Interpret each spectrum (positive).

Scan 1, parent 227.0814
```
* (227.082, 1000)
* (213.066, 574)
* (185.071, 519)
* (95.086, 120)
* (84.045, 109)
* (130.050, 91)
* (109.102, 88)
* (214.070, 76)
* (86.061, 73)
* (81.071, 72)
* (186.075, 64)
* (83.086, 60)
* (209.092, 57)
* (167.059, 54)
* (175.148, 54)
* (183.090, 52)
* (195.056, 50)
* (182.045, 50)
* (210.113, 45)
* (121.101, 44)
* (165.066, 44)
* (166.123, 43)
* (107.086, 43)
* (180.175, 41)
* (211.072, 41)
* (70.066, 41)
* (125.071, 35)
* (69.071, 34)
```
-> Ion C13H11N2O2+, likely [M+H]+ of C13H10N2O2; structure open. (p = 0.97). tR 3.8 min.
Candidates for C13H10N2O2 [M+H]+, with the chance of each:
- COC(=O)c1nccc2c1[nH]c1ccccc12: 0.16
- COC(=O)c1cc2c3ccccc3nc-2c[nH]1 (in silico): 0.09
- not listed: 0.75
Assigned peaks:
- 84.045 = C4H6NO+
- 185.071 = C11H9N2O+ (C2H2O lost)
- 195.056 = C12H7N2O+ (CH4O lost)
- 213.066 = C12H9N2O2+ (CH2 lost)
- 227.082 = C13H11N2O2+ precursor

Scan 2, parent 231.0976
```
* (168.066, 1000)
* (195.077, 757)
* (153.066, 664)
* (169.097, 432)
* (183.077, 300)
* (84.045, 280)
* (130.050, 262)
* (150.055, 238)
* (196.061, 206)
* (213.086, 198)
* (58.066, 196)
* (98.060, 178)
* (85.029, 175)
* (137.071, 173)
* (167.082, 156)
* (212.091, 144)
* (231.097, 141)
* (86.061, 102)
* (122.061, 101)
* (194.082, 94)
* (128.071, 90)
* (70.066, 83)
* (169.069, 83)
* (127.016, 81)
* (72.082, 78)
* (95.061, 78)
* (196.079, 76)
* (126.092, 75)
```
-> Ion formula C9H15N2O5+; adduct and structure open. (p = 0.99). tR 3.6 min.
Assigned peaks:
- 58.066 = C3H8N+
- 70.066 = C4H8N+
- 72.082 = C4H10N+
- 84.045 = C4H6NO+
- 85.029 = C4H5O2+
- 86.061 = C4H8NO+
- 95.061 = C5H7N2+
- 98.060 = C5H8NO+
- 122.061 = C7H8NO+
- 126.092 = C7H12NO+
- 128.071 = C6H10NO2+
- 130.050 = C5H8NO3+
- 137.071 = C7H9N2O+ (C2H6O4 lost)
- 150.055 = C8H8NO2+ (CH7NO3 lost)
- 153.066 = C7H9N2O2+ (C2H6O3 lost)
- 167.082 = C8H11N2O2+ (CH2O2 + H2O lost)
- 168.066 = C8H10NO3+ (CH5NO2 lost)
- 169.097 = C8H13N2O2+ (CH2O3 lost)
- 183.077 = C8H11N2O3+ (CH4O2 lost)
- 195.077 = C9H11N2O3+ (2 H2O lost)
- 196.061 = C9H10NO4+ (H2O + NH3 lost)
- 231.097 = C9H15N2O5+ precursor

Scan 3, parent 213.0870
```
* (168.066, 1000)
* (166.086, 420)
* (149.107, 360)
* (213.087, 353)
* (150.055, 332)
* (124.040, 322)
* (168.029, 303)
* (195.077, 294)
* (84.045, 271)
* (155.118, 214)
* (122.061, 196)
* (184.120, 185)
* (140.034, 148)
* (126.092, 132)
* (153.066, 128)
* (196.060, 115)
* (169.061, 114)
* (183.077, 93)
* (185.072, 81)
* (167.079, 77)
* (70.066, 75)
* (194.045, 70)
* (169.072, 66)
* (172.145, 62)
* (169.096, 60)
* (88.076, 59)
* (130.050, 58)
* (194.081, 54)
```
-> Ion formula C9H13N2O4+; adduct and structure open. (p = 1.00). tR 3.6 min.
Assigned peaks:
- 70.066 = C4H8N+
- 84.045 = C4H6NO+
- 88.076 = C4H10NO+
- 122.061 = C7H8NO+ (C2H5NO3 lost)
- 124.040 = C6H6NO2+ (C3H7NO2 lost)
- 126.092 = C7H12NO+ (C2HNO3 lost)
- 130.050 = C5H8NO3+ (C4H5NO lost)
- 140.034 = C6H6NO3+ (C3H7NO lost)
- 150.055 = C8H8NO2+ (CH5NO2 lost)
- 153.066 = C7H9N2O2+ (C2H4O2 lost)
- 168.029 = C7H6NO4+ (C2H7N lost)
- 168.066 = C8H10NO3+ (CH3NO lost)
- 169.061 = C7H9N2O3+ (C2H4O lost)
- 183.077 = C8H11N2O3+ (CH2O lost)
- 195.077 = C9H11N2O3+ (H2O lost)
- 196.060 = C9H10NO4+ (NH3 lost)
- 213.087 = C9H13N2O4+ precursor

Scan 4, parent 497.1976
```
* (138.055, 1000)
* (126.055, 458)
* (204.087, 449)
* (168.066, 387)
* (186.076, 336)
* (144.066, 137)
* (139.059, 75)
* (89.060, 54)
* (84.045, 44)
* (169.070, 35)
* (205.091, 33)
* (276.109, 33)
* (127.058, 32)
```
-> Neutral formula C19H32N2O13 ([M+H]+); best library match (NAG)(NAM)-None, SMILES CC(=O)NC1C(OC2C(CO)OC(O)C(NC(C)=O)C2OC(C)C(=O)O)OC(CO)C(O)C1O. A positional isomer or stereoisomer could give the same spectrum. tR 3.6 min.
Assigned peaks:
- 84.045 = C4H6NO+
- 126.055 = C6H8NO2+
- 138.055 = C7H8NO2+
- 144.066 = C6H10NO3+
- 168.066 = C8H10NO3+
- 186.076 = C8H12NO4+
- 204.087 = C8H14NO5+ HexNAc oxonium
- 276.109 = C11H18NO7+ (*C1C(CO)OC(O)C(NC(C)=O)C1OC(C)C(=O)O)

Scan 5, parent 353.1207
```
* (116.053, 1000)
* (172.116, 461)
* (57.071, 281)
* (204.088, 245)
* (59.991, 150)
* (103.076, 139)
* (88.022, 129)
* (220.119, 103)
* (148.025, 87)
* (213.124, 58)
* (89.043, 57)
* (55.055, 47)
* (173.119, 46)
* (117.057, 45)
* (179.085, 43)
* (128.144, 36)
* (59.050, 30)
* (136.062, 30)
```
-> No confident match or formula. tR 3.9 min.

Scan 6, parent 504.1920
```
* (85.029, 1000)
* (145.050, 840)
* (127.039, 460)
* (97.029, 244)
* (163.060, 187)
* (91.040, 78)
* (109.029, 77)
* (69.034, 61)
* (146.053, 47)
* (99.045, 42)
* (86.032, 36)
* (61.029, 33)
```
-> Ion C18H34NO15+, likely [M+NH4]+ of C18H30O15; structure open. (p = 0.98). tR 3.5 min.
Assigned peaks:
- 69.034 = C4H5O+
- 85.029 = C4H5O2+
- 91.040 = C3H7O3+
- 97.029 = C5H5O2+
- 99.045 = C5H7O2+
- 109.029 = C6H5O2+
- 127.039 = C6H7O3+
- 145.050 = C6H9O4+
- 163.060 = C6H11O5+

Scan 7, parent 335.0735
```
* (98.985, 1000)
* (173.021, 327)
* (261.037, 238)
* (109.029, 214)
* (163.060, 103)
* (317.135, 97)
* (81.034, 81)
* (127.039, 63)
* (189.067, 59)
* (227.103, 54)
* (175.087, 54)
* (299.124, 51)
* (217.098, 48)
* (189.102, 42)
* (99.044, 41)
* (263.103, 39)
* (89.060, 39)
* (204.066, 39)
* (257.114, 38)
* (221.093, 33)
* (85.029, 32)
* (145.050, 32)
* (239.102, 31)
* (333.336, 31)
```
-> Ion C9H20O11P+, likely [M+H]+ of C9H19O11P; structure open. (p = 0.95). tR 3.7 min.
Candidates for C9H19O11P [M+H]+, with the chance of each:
- Glycerylphosphoinositol, O=P(O)(OCC(O)CO)OC1C(O)C(O)C(O)C(O)C1O: 0.21
- O=P(O)(OCC(O)CO)OC1OC(CO)C(O)C(O)C1O: 0.04
- O=P(O)(OC(CO)CO)OC1C(O)C(O)C(O)C(O)C1O (in silico): 0.03
- not listed: 0.72
Assigned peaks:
- 81.034 = C5H5O+
- 98.985 = H4O4P+
- 99.044 = C5H7O2+
- 109.029 = C6H5O2+
- 127.039 = C6H7O3+
- 163.060 = C6H11O5+
- 173.021 = C3H10O6P+
- 261.037 = C6H14O9P+ (C3H6O2 lost)

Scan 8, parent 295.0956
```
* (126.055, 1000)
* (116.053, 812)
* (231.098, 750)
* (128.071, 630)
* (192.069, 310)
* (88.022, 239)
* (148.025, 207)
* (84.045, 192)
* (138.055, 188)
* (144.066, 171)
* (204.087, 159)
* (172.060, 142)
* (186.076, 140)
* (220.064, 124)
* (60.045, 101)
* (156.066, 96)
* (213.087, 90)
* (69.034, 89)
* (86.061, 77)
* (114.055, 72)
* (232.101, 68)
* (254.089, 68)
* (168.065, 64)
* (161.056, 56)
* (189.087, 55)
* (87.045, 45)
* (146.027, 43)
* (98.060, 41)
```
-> Ion C10H19N2O6S+, likely [M+H]+ of C10H18N2O6S; structure open. (p = 0.96). tR 3.4 min.
Assigned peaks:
- 60.045 = C2H6NO+
- 69.034 = C4H5O+
- 84.045 = C4H6NO+
- 86.061 = C4H8NO+
- 87.045 = C4H7O2+
- 88.022 = C3H6NS+
- 98.060 = C5H8NO+
- 114.055 = C5H8NO2+
- 116.053 = C5H10NS+
- 126.055 = C6H8NO2+
- 128.071 = C6H10NO2+
- 138.055 = C7H8NO2+
- 144.066 = C6H10NO3+
- 146.027 = C5H8NO2S+
- 148.025 = C4H6NO5+
- 156.066 = C7H10NO3+
- 161.056 = C5H9N2O4+
- 168.065 = C8H10NO3+
- 172.060 = C7H10NO4+
- 186.076 = C8H12NO4+
- 189.087 = C7H13N2O4+
- 192.069 = C7H14NO3S+
- 204.087 = C8H14NO5+ (C2H5NOS lost)
- 213.087 = C9H13N2O4+ (CH6O2S lost)
- 220.064 = C8H14NO4S+ (C2H5NO2 lost)
- 231.098 = C9H15N2O5+ (CH4OS lost)

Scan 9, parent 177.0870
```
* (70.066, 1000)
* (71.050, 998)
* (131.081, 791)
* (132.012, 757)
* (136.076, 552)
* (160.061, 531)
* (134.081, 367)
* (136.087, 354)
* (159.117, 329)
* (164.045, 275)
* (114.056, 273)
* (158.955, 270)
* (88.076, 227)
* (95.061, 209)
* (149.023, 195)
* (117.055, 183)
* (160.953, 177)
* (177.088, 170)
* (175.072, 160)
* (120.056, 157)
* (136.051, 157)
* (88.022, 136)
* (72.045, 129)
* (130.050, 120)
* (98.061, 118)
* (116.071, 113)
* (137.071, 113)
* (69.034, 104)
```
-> Ion formula C6H13N2O4+; adduct and structure open. (p = 0.97). tR 3.6 min.
Assigned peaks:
- 69.034 = C4H5O+
- 70.066 = C4H8N+
- 71.050 = C4H7O+
- 72.045 = C3H6NO+
- 88.076 = C4H10NO+ (C2H3NO3 lost)
- 95.061 = C5H7N2+ (CH6O4 lost)
- 98.061 = C5H8NO+ (CH5NO3 lost)
- 114.056 = C5H8NO2+ (CH5NO2 lost)
- 116.071 = C5H10NO2+ (CH3NO2 lost)
- 117.055 = C5H9O3+ (CH4N2O lost)
- 130.050 = C5H8NO3+ (CH5NO lost)
- 131.081 = C5H11N2O2+ (CH2O2 lost)
- 134.081 = C5H12NO3+ (HNCO lost)
- 160.061 = C6H10NO4+ (NH3 lost)
- 177.088 = C6H13N2O4+ precursor

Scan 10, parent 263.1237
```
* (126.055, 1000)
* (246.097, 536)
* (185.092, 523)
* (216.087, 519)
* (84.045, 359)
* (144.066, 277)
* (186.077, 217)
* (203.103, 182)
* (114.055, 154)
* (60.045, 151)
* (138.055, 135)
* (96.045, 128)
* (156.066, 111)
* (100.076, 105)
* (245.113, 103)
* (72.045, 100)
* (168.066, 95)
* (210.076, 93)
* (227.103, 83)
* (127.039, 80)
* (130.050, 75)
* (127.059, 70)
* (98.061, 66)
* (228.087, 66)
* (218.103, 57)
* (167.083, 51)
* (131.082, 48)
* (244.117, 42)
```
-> Ion C10H19N2O6+, likely [M+H]+ of C10H18N2O6; structure open. (p = 0.96). tR 3.5 min.
Assigned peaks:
- 60.045 = C2H6NO+
- 72.045 = C3H6NO+
- 84.045 = C4H6NO+
- 96.045 = C5H6NO+
- 98.061 = C5H8NO+
- 100.076 = C5H10NO+
- 114.055 = C5H8NO2+
- 126.055 = C6H8NO2+
- 127.039 = C6H7O3+
- 130.050 = C5H8NO3+
- 131.082 = C5H11N2O2+
- 138.055 = C7H8NO2+
- 144.066 = C6H10NO3+
- 156.066 = C7H10NO3+
- 167.083 = C8H11N2O2+ (C2H8O4 lost)
- 168.066 = C8H10NO3+ (C2H9NO3 lost)
- 185.092 = C8H13N2O3+ (C2H6O3 lost)
- 186.077 = C8H12NO4+ (C2H7NO2 lost)
- 203.103 = C8H15N2O4+ (C2H4O2 lost)
- 210.076 = C10H12NO4+ (2 H2O + NH3 lost)
- 216.087 = C9H14NO5+ (CH5NO lost)
- 218.103 = C9H16NO5+ (CH3NO lost)
- 227.103 = C10H15N2O4+ (2 H2O lost)
- 228.087 = C10H14NO5+ (H2O + NH3 lost)
- 245.113 = C10H17N2O5+ (H2O lost)
- 246.097 = C10H16NO6+ (NH3 lost)

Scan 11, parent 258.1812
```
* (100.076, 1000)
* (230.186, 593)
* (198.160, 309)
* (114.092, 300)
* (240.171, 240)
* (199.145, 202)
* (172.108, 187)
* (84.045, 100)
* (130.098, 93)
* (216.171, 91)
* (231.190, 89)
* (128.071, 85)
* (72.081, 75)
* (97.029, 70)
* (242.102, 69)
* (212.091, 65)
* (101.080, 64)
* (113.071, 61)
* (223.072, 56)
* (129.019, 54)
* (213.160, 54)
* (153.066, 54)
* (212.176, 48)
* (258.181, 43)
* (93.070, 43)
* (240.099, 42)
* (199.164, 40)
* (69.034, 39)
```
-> Ion C12H24N3O3+, likely [M+H]+ of C12H23N3O3; structure open. (p = 0.93). tR 3.8 min.
Candidates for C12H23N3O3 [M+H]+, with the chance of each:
- CC(=O)NCCCCN(C=O)CCCNC(C)=O (in silico): 0.22
- not listed: 0.78
Assigned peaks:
- 72.081 = C4H10N+
- 84.045 = C4H6NO+
- 93.070 = C7H9+
- 97.029 = C5H5O2+
- 100.076 = C5H10NO+
- 113.071 = C5H9N2O+
- 114.092 = C6H12NO+
- 128.071 = C6H10NO2+
- 130.098 = C5H12N3O+
- 172.108 = C7H14N3O2+ (C5H10O lost)
- 198.160 = C10H20N3O+ (C2H4O2 lost)
- 199.145 = C10H19N2O2+ (C2H5NO lost)
- 212.176 = C11H22N3O+ (CH2O2 lost)
- 213.160 = C11H21N2O2+ (CH3NO lost)
- 216.171 = C10H22N3O2+ (C2H2O lost)
- 230.186 = C11H24N3O2+ (CO lost)
- 240.171 = C12H22N3O2+ (H2O lost)
- 258.181 = C12H24N3O3+ precursor

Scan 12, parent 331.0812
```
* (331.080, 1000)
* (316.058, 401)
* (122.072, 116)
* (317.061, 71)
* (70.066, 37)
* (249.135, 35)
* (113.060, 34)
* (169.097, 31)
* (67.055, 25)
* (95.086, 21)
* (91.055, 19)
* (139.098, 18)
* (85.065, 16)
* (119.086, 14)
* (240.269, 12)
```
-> Ion formula C17H15O7+; adduct and structure open. (p = 0.91). tR 3.7 min.
Assigned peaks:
- 67.055 = C5H7+
- 91.055 = C7H7+
- 113.060 = C6H9O2+
- 316.058 = C16H12O7+•
- 331.080 = C17H15O7+ precursor

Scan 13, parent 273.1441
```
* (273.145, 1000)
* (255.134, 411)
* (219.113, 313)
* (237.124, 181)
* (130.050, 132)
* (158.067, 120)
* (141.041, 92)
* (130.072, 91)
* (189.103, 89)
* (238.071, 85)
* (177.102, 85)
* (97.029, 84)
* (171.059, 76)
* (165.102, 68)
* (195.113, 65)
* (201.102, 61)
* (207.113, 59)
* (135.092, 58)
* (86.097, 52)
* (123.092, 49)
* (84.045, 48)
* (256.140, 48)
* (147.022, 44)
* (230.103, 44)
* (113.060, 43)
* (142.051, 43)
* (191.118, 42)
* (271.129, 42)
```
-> Ion C12H21N2O5+, likely [M+H]+ of C12H20N2O5; structure open. (p = 0.97). tR 3.4 min.
Assigned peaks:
- 84.045 = C4H6NO+
- 86.097 = C5H12N+
- 97.029 = C5H5O2+
- 113.060 = C6H9O2+
- 123.092 = C7H11N2+
- 130.050 = C5H8NO3+
- 135.092 = C8H11N2+
- 142.051 = C6H8NO3+
- 165.102 = C9H13N2O+
- 177.102 = C10H13N2O+ (C2H8O4 lost)
- 189.103 = C11H13N2O+ (CH8O4 lost)
- 191.118 = C11H15N2O+ (CH6O4 lost)
- 195.113 = C10H15N2O2+ (C2H6O3 lost)
- 201.102 = C12H13N2O+ (H8O4 lost)
- 207.113 = C11H15N2O2+ (CH6O3 lost)
- 219.113 = C12H15N2O2+ (3 H2O lost)
- 230.103 = C10H16NO5+ (C2H5N lost)
- 237.124 = C12H17N2O3+ (2 H2O lost)
- 255.134 = C12H19N2O4+ (H2O lost)
- 273.145 = C12H21N2O5+ precursor

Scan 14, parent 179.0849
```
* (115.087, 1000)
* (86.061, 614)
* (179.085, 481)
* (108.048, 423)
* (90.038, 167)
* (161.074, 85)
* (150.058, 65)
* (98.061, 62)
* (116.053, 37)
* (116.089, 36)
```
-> Ion C6H15N2O2S+, likely [M+H]+ of C6H14N2O2S; structure open. (p = 0.98). tR 3.8 min.
Candidates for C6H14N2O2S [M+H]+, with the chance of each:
- 3-amino-N-(2-methylsulfinylethyl)propanamide, C[S+]([O-])CCNC(=O)CCN (in silico): 0.19
- not listed: 0.81
Assigned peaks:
- 86.061 = C4H8NO+ (C2H7NOS lost)
- 90.038 = C3H8NS+ (C3H7NO2 lost)
- 98.061 = C5H8NO+ (CH7NOS lost)
- 108.048 = C3H10NOS+ (C3H5NO lost)
- 115.087 = C5H11N2O+ (CH4OS lost)
- 150.058 = C5H12NO2S+ (CH3N lost)
- 161.074 = C6H13N2OS+ (H2O lost)
- 179.085 = C6H15N2O2S+ precursor

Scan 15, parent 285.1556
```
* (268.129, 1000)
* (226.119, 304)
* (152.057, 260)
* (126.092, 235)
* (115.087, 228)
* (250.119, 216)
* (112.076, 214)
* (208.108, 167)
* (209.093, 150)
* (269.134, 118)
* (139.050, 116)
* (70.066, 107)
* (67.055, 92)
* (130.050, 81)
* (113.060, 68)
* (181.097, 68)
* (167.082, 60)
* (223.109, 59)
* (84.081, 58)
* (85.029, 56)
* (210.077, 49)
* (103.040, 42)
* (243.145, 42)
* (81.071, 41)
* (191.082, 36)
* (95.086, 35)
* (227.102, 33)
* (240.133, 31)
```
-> Ion formula C12H21N4O4+; adduct and structure open. (p = 0.94). tR 3.6 min.
Assigned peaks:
- 67.055 = C5H7+
- 70.066 = C4H8N+
- 81.071 = C6H9+
- 84.081 = C5H10N+
- 85.029 = C4H5O2+
- 103.040 = C4H7O3+
- 112.076 = C6H10NO+
- 113.060 = C6H9O2+
- 115.087 = C5H11N2O+
- 126.092 = C7H12NO+
- 130.050 = C5H8NO3+
- 139.050 = C6H7N2O2+
- 167.082 = C8H11N2O2+
- 181.097 = C9H13N2O2+
- 208.108 = C10H14N3O2+ (C2H7NO2 lost)
- 209.093 = C10H13N2O3+ (C2H8N2O lost)
- 210.077 = C10H12NO4+ (C2H9N3 lost)
- 223.109 = C11H15N2O3+ (CH6N2O lost)
- 226.119 = C10H16N3O3+ (C2H5NO lost)
- 243.145 = C10H19N4O3+ (C2H2O lost)
- 250.119 = C12H16N3O3+ (H2O + NH3 lost)
- 268.129 = C12H18N3O4+ (NH3 lost)

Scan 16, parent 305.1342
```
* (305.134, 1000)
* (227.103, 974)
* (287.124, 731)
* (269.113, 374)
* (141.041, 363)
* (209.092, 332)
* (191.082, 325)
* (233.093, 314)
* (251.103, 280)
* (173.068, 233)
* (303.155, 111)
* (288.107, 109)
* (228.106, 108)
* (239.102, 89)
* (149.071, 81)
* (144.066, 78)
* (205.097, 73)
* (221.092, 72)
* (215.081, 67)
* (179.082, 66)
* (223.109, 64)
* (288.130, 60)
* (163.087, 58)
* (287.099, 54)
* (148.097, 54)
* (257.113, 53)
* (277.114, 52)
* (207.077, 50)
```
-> Ion C12H21N2O7+, likely [M+H]+ of C12H20N2O7; structure open. (p = 0.74). tR 3.5 min.
Candidates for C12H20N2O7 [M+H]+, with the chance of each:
- OCC(O)C(O)Cc1cncc(C(O)C(O)C(O)CO)n1: 0.06
- Deoxyfructosazine, OCC(O)C(O)Cc1cnc(C(O)C(O)C(O)CO)cn1: 0.06
- not listed: 0.88
Assigned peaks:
- 144.066 = C6H10NO3+
- 148.097 = C6H14NO3+
- 149.071 = C8H9N2O+
- 163.087 = C9H11N2O+
- 179.082 = C9H11N2O2+
- 191.082 = C10H11N2O2+
- 205.097 = C11H13N2O2+
- 207.077 = C10H11N2O3+ (C2H10O4 lost)
- 209.092 = C10H13N2O3+ (C2H8O4 lost)
- 215.081 = C12H11N2O2+ (H10O5 lost)
- 221.092 = C11H13N2O3+ (CH8O4 lost)
- 223.109 = C11H15N2O3+ (CH6O4 lost)
- 227.103 = C10H15N2O4+ (C2H6O3 lost)
- 233.093 = C12H13N2O3+ (H8O4 lost)
- 251.103 = C12H15N2O4+ (3 H2O lost)
- 269.113 = C12H17N2O5+ (2 H2O lost)
- 287.124 = C12H19N2O6+ (H2O lost)
- 305.134 = C12H21N2O7+ precursor

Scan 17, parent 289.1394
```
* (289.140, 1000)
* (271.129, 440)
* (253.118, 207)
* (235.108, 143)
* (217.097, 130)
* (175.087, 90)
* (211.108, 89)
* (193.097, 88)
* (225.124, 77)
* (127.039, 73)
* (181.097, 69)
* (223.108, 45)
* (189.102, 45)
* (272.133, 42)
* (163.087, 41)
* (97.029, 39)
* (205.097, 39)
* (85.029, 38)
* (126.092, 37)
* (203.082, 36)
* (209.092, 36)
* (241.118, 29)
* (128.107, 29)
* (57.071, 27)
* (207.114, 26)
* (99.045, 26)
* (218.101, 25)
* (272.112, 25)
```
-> Ion C12H21N2O6+, likely [M+H]+ of C12H20N2O6; structure open. (p = 0.95). tR 3.7 min.
Candidates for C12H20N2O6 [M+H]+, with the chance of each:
- 4-[6-(2,3,4-trihydroxybutyl)pyrazin-2-yl]butane-1,2,3-triol, OCC(O)C(O)Cc1cncc(CC(O)C(O)CO)n1: 0.13
- 1-[5-(3,4-dihydroxybutyl)pyrazin-2-yl]butane-1,2,3,4-tetrol, OCC(O)CCc1cnc(C(O)C(O)C(O)CO)cn1: 0.09
- 4-[5-(2,3,4-trihydroxybutyl)pyrazin-2-yl]butane-1,2,3-triol, OCC(O)C(O)Cc1cnc(CC(O)C(O)CO)cn1 (in silico): 0.06
- 1-[5-(4,4-dihydroxybutyl)pyrazin-2-yl]butane-1,2,3,4-tetrol, OCC(O)C(O)C(O)c1cnc(CCCC(O)O)cn1: 0.03
- not listed: 0.69
Assigned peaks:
- 57.071 = C4H9+
- 85.029 = C4H5O2+
- 97.029 = C5H5O2+
- 99.045 = C5H7O2+
- 126.092 = C7H12NO+
- 127.039 = C6H7O3+
- 128.107 = C7H14NO+
- 163.087 = C9H11N2O+
- 175.087 = C10H11N2O+
- 181.097 = C9H13N2O2+
- 189.102 = C11H13N2O+
- 193.097 = C10H13N2O2+ (C2H8O4 lost)
- 203.082 = C11H11N2O2+ (CH10O4 lost)
- 205.097 = C11H13N2O2+ (CH8O4 lost)
- 207.114 = C11H15N2O2+ (CH6O4 lost)
- 209.092 = C10H13N2O3+ (C2H8O3 lost)
- 211.108 = C10H15N2O3+ (C2H6O3 lost)
- 217.097 = C12H13N2O2+ (H8O4 lost)
- 223.108 = C11H15N2O3+ (CH6O3 lost)
- 225.124 = C11H17N2O3+ (CH2O2 + H2O lost)
- 235.108 = C12H15N2O3+ (3 H2O lost)
- 253.118 = C12H17N2O4+ (2 H2O lost)
- 271.129 = C12H19N2O5+ (H2O lost)
- 289.140 = C12H21N2O6+ precursor

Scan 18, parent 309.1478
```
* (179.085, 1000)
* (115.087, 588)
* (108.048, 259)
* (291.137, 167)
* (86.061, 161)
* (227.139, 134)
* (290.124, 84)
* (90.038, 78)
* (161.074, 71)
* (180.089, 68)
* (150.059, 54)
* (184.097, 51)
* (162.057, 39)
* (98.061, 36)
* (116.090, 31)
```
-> Ion C12H25N2O5S+, likely [M+H]+ of C12H24N2O5S; structure open. (p = 0.98). tR 3.7 min.
Assigned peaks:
- 86.061 = C4H8NO+
- 90.038 = C3H8NS+
- 108.048 = C3H10NOS+
- 115.087 = C5H11N2O+
- 150.059 = C5H12NO2S+
- 161.074 = C6H13N2OS+
- 179.085 = C6H15N2O2S+
- 184.097 = C9H14NO3+
- 227.139 = C11H19N2O3+ (CH6O2S lost)
- 291.137 = C12H23N2O4S+ (H2O lost)

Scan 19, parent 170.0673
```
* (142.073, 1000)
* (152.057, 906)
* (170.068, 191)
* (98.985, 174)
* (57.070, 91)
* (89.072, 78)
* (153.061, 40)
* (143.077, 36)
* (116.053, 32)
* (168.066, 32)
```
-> Ion C5H8N5O2+, likely [M+H]+ of C5H7N5O2; structure open. (p = 0.99). tR 3.7 min.
Assigned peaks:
- 152.057 = C5H6N5O+ (H2O lost)
- 170.068 = C5H8N5O2+ precursor

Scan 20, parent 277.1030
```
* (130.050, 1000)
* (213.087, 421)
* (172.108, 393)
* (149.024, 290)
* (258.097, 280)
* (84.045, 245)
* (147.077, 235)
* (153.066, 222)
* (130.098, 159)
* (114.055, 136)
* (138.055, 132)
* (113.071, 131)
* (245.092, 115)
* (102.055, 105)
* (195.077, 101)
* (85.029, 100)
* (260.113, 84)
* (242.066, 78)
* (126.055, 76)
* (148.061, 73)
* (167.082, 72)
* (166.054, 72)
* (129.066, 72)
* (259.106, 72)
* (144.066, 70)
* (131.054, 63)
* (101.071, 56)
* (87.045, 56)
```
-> Ion C10H17N2O7+, likely [M+H]+ of C10H16N2O7; structure open. (p = 0.95). tR 4.0 min.
Candidates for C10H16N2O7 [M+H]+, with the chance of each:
- 2-[(4-amino-1-carboxy-4-oxobutyl)amino]pentanedioic acid, NC(=O)CCC(NC(CCC(=O)O)C(=O)O)C(=O)O: 0.22
- .gamma.-Glutamyl-L-glutamic Acid, NC(CCC(=O)NC(CCC(=O)O)C(=O)O)C(=O)O: 0.07
- not listed: 0.71
Assigned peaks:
- 84.045 = C4H6NO+
- 85.029 = C4H5O2+
- 87.045 = C4H7O2+
- 101.071 = C4H9N2O+
- 102.055 = C4H8NO2+
- 113.071 = C5H9N2O+
- 114.055 = C5H8NO2+
- 126.055 = C6H8NO2+
- 129.066 = C5H9N2O2+
- 130.050 = C5H8NO3+
- 138.055 = C7H8NO2+
- 144.066 = C6H10NO3+
- 147.077 = C5H11N2O3+
- 148.061 = C5H10NO4+
- 149.024 = C8H5O3+
- 153.066 = C7H9N2O2+
- 167.082 = C8H11N2O2+
- 195.077 = C9H11N2O3+ (CH6O4 lost)
- 213.087 = C9H13N2O4+ (CH2O2 + H2O lost)
- 242.066 = C10H12NO6+ (H2O + NH3 lost)

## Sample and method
Organism: Streptomyces nojiriensis
Instrument: Q Exactive HF
Preparation in this study: Culture extract analysed by LC-MS/MS on a Q Exactive HF; HPLC with UV detection at 310 and 420 nm; molecular networking on GNPS.
Sample metadata: strain: JCM 3382; genotype: wild type; material: culture extract; genome: CP071139
Dataset: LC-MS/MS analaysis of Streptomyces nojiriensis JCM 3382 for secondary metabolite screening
